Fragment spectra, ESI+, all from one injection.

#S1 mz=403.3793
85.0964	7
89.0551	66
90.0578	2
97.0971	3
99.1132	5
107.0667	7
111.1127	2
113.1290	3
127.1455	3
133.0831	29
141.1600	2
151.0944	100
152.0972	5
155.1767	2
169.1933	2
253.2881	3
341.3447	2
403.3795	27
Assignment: C24H51O4+; most likely C24H50O4 as [M+H]+. No structure assigned. Likely class: Organooxygen compounds. Estimated probability 0.97. It comes off at 368 s.
Structure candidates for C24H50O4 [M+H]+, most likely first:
2-[2-(2-octadecoxyethoxy)ethoxy]ethanol, CCCCCCCCCCCCCCCCCCOCCOCCOCCO 0.50
something else 0.50
Peak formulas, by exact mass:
m/z 403.3795 C24H51O4+ precursor
m/z 151.0944 C6H15O4+

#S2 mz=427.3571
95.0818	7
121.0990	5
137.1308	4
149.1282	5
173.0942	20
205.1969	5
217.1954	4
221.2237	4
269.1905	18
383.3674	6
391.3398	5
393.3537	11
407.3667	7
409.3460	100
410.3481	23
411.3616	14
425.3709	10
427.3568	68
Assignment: Ion formula C29H47O2+; adduct and structure open. Estimated probability 0.98. It comes off at 373 s.
Peak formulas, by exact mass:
m/z 427.3568 C29H47O2+ precursor
m/z 409.3460 C29H45O+ (H2O lost)
m/z 383.3674 C28H47+ (CO2 lost)
m/z 269.1905 C19H25O+ (C10H22O lost)
m/z 173.0942 C12H13O+
m/z 137.1308 C10H17+
m/z 121.0990 C9H13+

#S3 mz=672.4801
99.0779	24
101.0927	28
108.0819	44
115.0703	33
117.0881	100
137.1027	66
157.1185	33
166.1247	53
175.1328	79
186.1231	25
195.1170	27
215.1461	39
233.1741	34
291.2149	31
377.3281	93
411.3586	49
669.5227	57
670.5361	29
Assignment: Unknown. It comes off at 379 s.

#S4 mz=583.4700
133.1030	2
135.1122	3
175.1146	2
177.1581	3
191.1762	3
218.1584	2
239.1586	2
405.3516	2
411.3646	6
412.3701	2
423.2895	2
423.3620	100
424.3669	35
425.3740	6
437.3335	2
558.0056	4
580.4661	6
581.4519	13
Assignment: Ion formula C38H63O4+; adduct and structure open. Estimated probability 0.92. It comes off at 382 s.
Peak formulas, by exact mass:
m/z 425.3740 C30H49O+ (C8H14O3 lost)
m/z 423.3620 C30H47O+ (C8H16O3 lost)
m/z 411.3646 C29H47O+ (C9H16O3 lost)

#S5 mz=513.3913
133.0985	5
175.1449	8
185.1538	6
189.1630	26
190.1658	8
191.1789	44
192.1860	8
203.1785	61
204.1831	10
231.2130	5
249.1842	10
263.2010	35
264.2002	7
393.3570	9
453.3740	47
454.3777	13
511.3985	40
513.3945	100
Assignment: Ion formula C33H53O4+; adduct and structure open. Likely class: Prenol lipids. Estimated probability 1.00. It comes off at 383 s.
Peak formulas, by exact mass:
m/z 513.3945 C33H53O4+ precursor
m/z 453.3740 C31H49O2+ (C2H4O2 lost)
m/z 263.2010 C17H27O2+
m/z 249.1842 C16H25O2+
m/z 203.1785 C15H23+
m/z 191.1789 C14H23+
m/z 189.1630 C14H21+
m/z 185.1538 C11H21O2+

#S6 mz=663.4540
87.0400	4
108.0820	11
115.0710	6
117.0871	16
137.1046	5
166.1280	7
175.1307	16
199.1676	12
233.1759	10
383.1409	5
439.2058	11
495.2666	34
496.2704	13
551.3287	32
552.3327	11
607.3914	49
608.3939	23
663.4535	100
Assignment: Formula C42H63O4P, ion [M+H]+. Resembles Tris(2,4-di-tert-butylphenyl)phosphate (CC(C)(C)c1ccc(OP(=O)(Oc2ccc(C(C)(C)C)cc2C(C)(C)C)Oc2ccc(C(C)(C)C)cc2C(C)(C)C)c(C(C)(C)C)c1) but not peak for peak; possibly an isomer. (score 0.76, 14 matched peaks). It comes off at 384 s.
Peak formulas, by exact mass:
m/z 663.4535 C42H64O4P+ precursor
m/z 607.3914 C38H56O4P+ (C4H8 lost)
m/z 551.3287 C34H48O4P+ (C8H16 lost)
m/z 495.2666 C30H40O4P+ (C12H24 lost)
m/z 439.2058 C26H32O4P+
m/z 383.1409 C22H24O4P+

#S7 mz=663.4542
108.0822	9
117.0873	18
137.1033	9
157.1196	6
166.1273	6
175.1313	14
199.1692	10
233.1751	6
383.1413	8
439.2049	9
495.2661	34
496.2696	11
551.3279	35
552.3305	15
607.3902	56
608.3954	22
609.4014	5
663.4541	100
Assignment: Formula C42H63O4P, ion [M+H]+. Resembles Tris(2,4-di-tert-butylphenyl)phosphate (O(c1ccc(C(C)(C)C)cc1C(C)(C)C)P(=O)(Oc1ccc(C(C)(C)C)cc1C(C)(C)C)Oc1ccc(C(C)(C)C)cc1C(C)(C)C) but not peak for peak; possibly an isomer. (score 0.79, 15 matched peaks). It comes off at 385 s.
Peak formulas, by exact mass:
m/z 663.4541 C42H64O4P+ precursor
m/z 607.3902 C38H56O4P+ (C4H8 lost)
m/z 551.3279 C34H48O4P+ (C8H16 lost)
m/z 495.2661 C30H40O4P+ (C12H24 lost)
m/z 439.2049 C26H32O4P+
m/z 383.1413 C22H24O4P+

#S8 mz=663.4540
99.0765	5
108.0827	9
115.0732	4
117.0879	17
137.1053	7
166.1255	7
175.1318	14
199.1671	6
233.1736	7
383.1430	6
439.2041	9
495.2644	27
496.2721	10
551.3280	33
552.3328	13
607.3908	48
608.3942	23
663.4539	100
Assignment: Level 3: C42H63O4P | [M+H]+ | Tris(2,4-di-tert-butylphenyl)phosphate or isomer | CC(C)(C)c1ccc(OP(=O)(Oc2ccc(C(C)(C)C)cc2C(C)(C)C)Oc2ccc(C(C)(C)C)cc2C(C)(C)C)c(C(C)(C)C)c1. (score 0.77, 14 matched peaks). It comes off at 386 s.
Peak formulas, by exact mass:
m/z 663.4539 C42H64O4P+ precursor
m/z 607.3908 C38H56O4P+ (C4H8 lost)
m/z 551.3280 C34H48O4P+ (C8H16 lost)
m/z 495.2644 C30H40O4P+ (C12H24 lost)
m/z 439.2041 C26H32O4P+
m/z 383.1430 C22H24O4P+

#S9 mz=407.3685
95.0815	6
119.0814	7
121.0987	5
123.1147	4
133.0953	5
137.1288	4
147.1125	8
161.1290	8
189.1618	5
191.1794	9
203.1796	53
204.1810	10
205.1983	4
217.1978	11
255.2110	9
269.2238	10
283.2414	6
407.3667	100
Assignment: Ion formula C30H47+; adduct and structure open. Estimated probability 0.99. It comes off at 386 s.
Peak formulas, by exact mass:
m/z 407.3667 C30H47+ precursor
m/z 283.2414 C21H31+ (C9H16 lost)
m/z 269.2238 C20H29+ (C10H18 lost)
m/z 255.2110 C19H27+ (C11H20 lost)
m/z 203.1796 C15H23+
m/z 191.1794 C14H23+
m/z 189.1618 C14H21+
m/z 123.1147 C9H15+

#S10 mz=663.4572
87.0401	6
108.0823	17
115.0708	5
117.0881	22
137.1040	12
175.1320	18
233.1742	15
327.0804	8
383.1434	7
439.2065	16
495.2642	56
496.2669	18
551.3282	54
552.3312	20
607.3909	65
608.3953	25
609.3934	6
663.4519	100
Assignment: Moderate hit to Tris(2,4-di-tert-butylphenyl)phosphate, CC(C)(C)c1ccc(OP(=O)(Oc2ccc(C(C)(C)C)cc2C(C)(C)C)Oc2ccc(C(C)(C)C)cc2C(C)(C)C)c(C(C)(C)C)c1; C42H63O4P as [M+H]+. The formula is firmer than the structure. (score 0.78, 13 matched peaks). It comes off at 388 s.
Peak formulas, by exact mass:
m/z 663.4519 C42H64O4P+ precursor
m/z 607.3909 C38H56O4P+ (C4H8 lost)
m/z 551.3282 C34H48O4P+ (C8H16 lost)
m/z 495.2642 C30H40O4P+ (C12H24 lost)

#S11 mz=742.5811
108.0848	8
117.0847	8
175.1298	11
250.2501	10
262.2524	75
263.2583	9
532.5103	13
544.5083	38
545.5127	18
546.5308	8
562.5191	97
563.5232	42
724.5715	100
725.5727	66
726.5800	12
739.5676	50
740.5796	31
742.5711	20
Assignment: C42H80NO9+; most likely C42H79NO9 as [M+H]+. No structure assigned. Estimated probability 0.95. It comes off at 388 s.
Peak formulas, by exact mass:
m/z 742.5711 C42H80NO9+ precursor
m/z 724.5715 C42H78NO8+ (H2O lost)
m/z 562.5191 C36H68NO3+ (C6H12O6 lost)
m/z 544.5083 C36H66NO2+ (C6H14O7 lost)
m/z 532.5103 C35H66NO2+
m/z 262.2524 C18H32N+
m/z 250.2501 C17H32N+

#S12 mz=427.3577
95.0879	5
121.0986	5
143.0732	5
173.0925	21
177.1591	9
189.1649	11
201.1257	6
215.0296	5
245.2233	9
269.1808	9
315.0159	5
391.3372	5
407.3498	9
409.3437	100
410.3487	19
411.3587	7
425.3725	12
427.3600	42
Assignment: Ion formula C29H47O2+; adduct and structure open. Estimated probability 0.91. It comes off at 389 s.
Peak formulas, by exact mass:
m/z 427.3600 C29H47O2+ precursor
m/z 409.3437 C29H45O+ (H2O lost)
m/z 391.3372 C29H43+ (2 H2O lost)
m/z 245.2233 C18H29+ (C11H18O2 lost)
m/z 201.1257 C14H17O+
m/z 189.1649 C14H21+

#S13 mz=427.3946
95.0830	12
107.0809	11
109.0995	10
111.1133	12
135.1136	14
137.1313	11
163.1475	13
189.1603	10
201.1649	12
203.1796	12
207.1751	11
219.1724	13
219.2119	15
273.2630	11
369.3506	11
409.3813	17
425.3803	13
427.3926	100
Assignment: Ion formula C30H51O+; adduct and structure open. Estimated probability 1.00. It comes off at 398 s.
Structure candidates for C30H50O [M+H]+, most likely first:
3-Epilupeol, C=C(C)C1CCC2(C)CCC3(C)C(CCC4C5(C)CCC(O)C(C)(C)C5CCC43C)C12 0.07
cycloartenol, CC(C)=CCCC(C)C1CCC2(C)C3CCC4C(C)(C)C(O)CCC45CC35CCC12C 0.05
something else 0.88
Peak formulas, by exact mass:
m/z 427.3926 C30H51O+ precursor
m/z 409.3813 C30H49+ (H2O lost)
m/z 369.3506 C27H45+ (C3H6O lost)
m/z 219.2119 C16H27+
m/z 219.1724 C15H23O+
m/z 207.1751 C14H23O+
m/z 203.1796 C15H23+
m/z 201.1649 C15H21+
m/z 163.1475 C12H19+
m/z 137.1313 C10H17+
m/z 109.0995 C8H13+

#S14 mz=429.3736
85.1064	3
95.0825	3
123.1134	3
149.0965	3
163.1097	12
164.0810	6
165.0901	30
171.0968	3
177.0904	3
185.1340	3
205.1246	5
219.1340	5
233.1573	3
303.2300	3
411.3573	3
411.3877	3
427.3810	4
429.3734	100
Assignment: Ion formula C29H49O2+; adduct and structure open. Estimated probability 0.98. It comes off at 423 s.
Peak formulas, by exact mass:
m/z 429.3734 C29H49O2+ precursor
m/z 411.3573 C29H47O+ (H2O lost)
m/z 303.2300 C20H31O2+ (C9H18 lost)
m/z 177.0904 C11H13O2+
m/z 165.0901 C10H13O2+
m/z 163.1097 C11H15O+
m/z 149.0965 C10H13O+

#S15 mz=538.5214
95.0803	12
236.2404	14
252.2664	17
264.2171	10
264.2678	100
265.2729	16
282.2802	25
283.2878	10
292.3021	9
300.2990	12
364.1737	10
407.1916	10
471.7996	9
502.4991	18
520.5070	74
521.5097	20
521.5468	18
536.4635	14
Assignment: Fragments are those of a ceramide. Mass fits Cer 18:1;O2/16:0, C34H67NO3, as [M+H]+. It comes off at 437 s.
Peak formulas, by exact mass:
m/z 520.5070 C34H66NO2+ (H2O lost)
m/z 502.4991 C34H64NO+ (2 H2O lost)
m/z 282.2802 C18H36NO+
m/z 264.2678 C18H34N+
m/z 252.2664 C17H34N+

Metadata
Species: Homo sapiens
Acquired on: maXis
Study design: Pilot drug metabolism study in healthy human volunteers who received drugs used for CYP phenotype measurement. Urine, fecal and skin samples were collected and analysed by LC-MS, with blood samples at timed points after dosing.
Material: skin
Clinical group: healthy
Title: DrugMetabolism
